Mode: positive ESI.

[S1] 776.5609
strong (>30%): 776.5628 [C45H79NO7P+ precursor]
medium (5-30%): 385.2728 392.2934 635.5449
weak (<5%): 508.2824 [C27H43NO6P+] 184.0723 [C5H15NO4P+] 307.2978 294.3156 774.0856 758.5543
ID: Ion formula C45H79NO7P+; adduct and structure open. Estimated probability 1.00. RT = 431 s

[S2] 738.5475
strong (>30%): 738.5437 [C42H77NO7P+ precursor]
medium (5-30%): 361.2745 [C23H37O3+] 378.2757 [C19H41NO4P+] 597.5247 [C40H69O3+]
weak (<5%): 484.2790 [C25H43NO6P+] 280.2991 [C19H38N+] 293.2838 [C20H37O+] 269.2253 203.1767 720.5358
ID: Ion C42H77NO7P+, likely [M+H]+ of C42H76NO7P; structure open. Estimated probability 0.99. RT = 416 s

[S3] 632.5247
strong (>30%): 597.4848 [C39H65O4+ loss of H2O + NH3] 632.5264 [C39H70NO5+ precursor] 615.4994 [C39H67O5+ loss of NH3] 337.2736 [C21H37O3+]
medium (5-30%): 335.2588 [C21H35O3+] 339.2891 [C21H39O3+] 261.2236
weak (<5%): 243.2140 311.2601 263.2379
ID: [M+NH4]+ of DG 18:2_18:3, C39H66O5 (rule-based lipid annotation). Double-bond positions are not determined. RT = 421 s

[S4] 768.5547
strong (>30%): 627.5349 [C41H71O4+] 184.0730 [C5H15NO4P+]
weak (<5%): 579.5205
ID: Ion formula C43H79NO8P+; adduct and structure open. Estimated probability 0.95. RT = 408 s

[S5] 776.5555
strong (>30%): 387.2895 [C25H39O3+] 635.5397 [C43H71O3+] 390.2792 [C27H36NO+] 184.0738 [C5H15NO4P+]
medium (5-30%): 510.2993 [C27H45NO6P+] 185.0759 758.5314
weak (<5%): 718.6006 186.0779 718.5567 292.2964
ID: Ion formula C45H79NO7P+; adduct and structure open. Estimated probability 0.99. RT = 408 s

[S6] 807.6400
strong (>30%): 807.6358 [C45H89N2NaO6P+ precursor]
medium (5-30%): 748.5604 [C42H80NNaO6P+ loss of C3H9N] 624.5661 [C40H75NNaO2+]
weak (<5%): 184.0726
ID: Lipid SM 40:2;O2 (C45H89N2O6P, [M+Na]+); chains and positions are not fixed. Estimated probability 0.99. RT = 432 s

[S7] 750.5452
strong (>30%): 750.5468 [C43H77NO7P+ precursor]
medium (5-30%): 361.2740 [C23H37O3+] 390.2782 609.5244 [C41H69O3+]
weak (<5%): 387.2888 [C25H39O3+] 484.2868 364.2624 292.3015 203.1781 184.0729 269.2254 732.5237 464.3130 330.2749
ID: Ion C43H77NO7P+, likely [M+H]+ of C43H76NO7P; structure open. Likely class: Glycerophospholipids. Estimated probability 0.99. RT = 408 s

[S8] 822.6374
strong (>30%): 822.6371 [C48H89NO7P+ precursor]
medium (5-30%): 184.0731 [C5H15NO4P+] 764.6098 [C46H85O6P+•]
weak (<5%): 763.6068 639.5370 185.0762 763.5308
ID: Level 3: PC O-40:5 | C48H88NO7P | [M+H]+. RT = 427 s

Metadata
Study design: Lipidomics of HuH-7_Lok liver cells with stable overexpression of NAFLD-associated genes (TM6SF2 wild type and E167K variant) or antisense knockdown, grown in delipidated serum medium and loaded with oleic acid. The design compares variant and wild-type overexpression with vector controls, and knockdown with scrambled controls.
Run type: pooled QC
Method: positive mode QTOF
Dataset: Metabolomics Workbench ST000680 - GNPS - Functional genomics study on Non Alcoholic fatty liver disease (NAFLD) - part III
